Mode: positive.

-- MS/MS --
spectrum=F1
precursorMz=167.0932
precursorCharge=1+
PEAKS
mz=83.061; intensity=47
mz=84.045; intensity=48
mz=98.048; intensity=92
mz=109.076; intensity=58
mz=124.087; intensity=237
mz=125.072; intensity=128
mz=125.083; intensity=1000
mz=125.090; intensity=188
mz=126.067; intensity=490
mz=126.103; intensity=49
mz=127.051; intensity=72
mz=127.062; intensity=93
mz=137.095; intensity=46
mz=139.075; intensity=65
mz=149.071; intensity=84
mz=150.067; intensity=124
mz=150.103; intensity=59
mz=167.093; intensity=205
The ion is C7H11N4O+. (p = 0.96). RT 5.9 min.
Fragment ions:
- 83.061 C4H7N2+ (loss of C3H4N2O)
- 84.045 C4H6NO+ (loss of C3H5N3)
- 109.076 C6H9N2+ (loss of CH2N2O)
- 124.087 C6H10N3+ (loss of HNCO)
- 125.072 C6H9N2O+ (loss of CH2N2)
- 125.083 C5H9N4+ (loss of C2H2O)
- 126.067 C5H8N3O+ (loss of C2H3N)
- 127.062 C4H7N4O+ (loss of C3H4)
- 150.067 C7H8N3O+ (loss of NH3)
- 167.093 precursor

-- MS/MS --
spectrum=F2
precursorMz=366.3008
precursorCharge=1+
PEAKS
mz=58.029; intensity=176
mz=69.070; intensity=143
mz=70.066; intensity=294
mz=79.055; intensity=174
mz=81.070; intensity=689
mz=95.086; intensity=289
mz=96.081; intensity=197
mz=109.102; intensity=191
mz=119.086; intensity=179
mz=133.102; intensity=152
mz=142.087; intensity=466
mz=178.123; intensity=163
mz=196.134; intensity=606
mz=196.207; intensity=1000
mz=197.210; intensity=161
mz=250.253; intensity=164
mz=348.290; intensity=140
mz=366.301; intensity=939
The ion is C22H40NO3+. (p = 0.99). RT 5.9 min.
Fragment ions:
- 58.029 C2H4NO+
- 69.070 C5H9+
- 70.066 C4H8N+
- 79.055 C6H7+
- 81.070 C6H9+
- 95.086 C7H11+
- 96.081 C6H10N+
- 109.102 C8H13+
- 119.086 C9H11+
- 133.102 C10H13+
- 142.087 C7H12NO2+
- 178.123 C11H16NO+
- 196.134 C11H18NO2+
- 196.207 C13H26N+
- 250.253 C17H32N+
- 348.290 C22H38NO2+ (loss of H2O)
- 366.301 precursor

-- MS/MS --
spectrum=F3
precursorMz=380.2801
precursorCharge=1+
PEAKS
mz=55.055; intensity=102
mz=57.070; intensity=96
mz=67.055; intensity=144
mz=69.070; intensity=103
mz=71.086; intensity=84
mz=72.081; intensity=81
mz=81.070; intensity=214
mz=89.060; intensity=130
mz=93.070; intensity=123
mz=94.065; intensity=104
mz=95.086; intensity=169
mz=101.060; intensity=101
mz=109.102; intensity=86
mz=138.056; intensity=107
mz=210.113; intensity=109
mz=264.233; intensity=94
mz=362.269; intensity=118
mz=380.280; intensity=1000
The ion is C22H38NO4+. (p = 0.97). RT 5.9 min.
Fragment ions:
- 55.055 C4H7+
- 57.070 C4H9+
- 67.055 C5H7+
- 69.070 C5H9+
- 71.086 C5H11+
- 72.081 C4H10N+
- 81.070 C6H9+
- 93.070 C7H9+
- 94.065 C6H8N+
- 95.086 C7H11+
- 101.060 C5H9O2+
- 109.102 C8H13+
- 138.056 C7H8NO2+
- 210.113 C11H16NO3+
- 264.233 C17H30NO+
- 362.269 C22H36NO3+ (loss of H2O)
- 380.280 precursor

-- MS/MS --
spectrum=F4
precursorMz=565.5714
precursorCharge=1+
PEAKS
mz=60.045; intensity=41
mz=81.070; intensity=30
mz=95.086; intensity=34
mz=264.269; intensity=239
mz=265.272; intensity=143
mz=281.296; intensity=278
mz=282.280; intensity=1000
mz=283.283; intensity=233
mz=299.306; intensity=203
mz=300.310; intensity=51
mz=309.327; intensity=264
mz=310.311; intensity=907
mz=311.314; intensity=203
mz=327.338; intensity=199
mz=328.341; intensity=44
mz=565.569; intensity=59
Unassigned. RT 5.9 min.

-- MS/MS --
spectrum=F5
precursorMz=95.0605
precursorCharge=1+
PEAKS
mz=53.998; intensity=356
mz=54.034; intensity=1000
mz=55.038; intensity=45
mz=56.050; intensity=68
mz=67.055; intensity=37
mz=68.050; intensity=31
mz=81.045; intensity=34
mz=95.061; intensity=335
The ion is C5H7N2+. (p = 1.00). RT 5.9 min.
Fragment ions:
- 54.034 C3H4N+ (loss of C2H3N)
- 56.050 C3H6N+ (loss of C2HN)
- 95.061 precursor

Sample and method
Organism or sample type: Mus musculus
MS platform: Q-Exactive
Material: feces
Dataset: assorted dataset
Keywords: hypoxia atherosclerosis sleep apnea
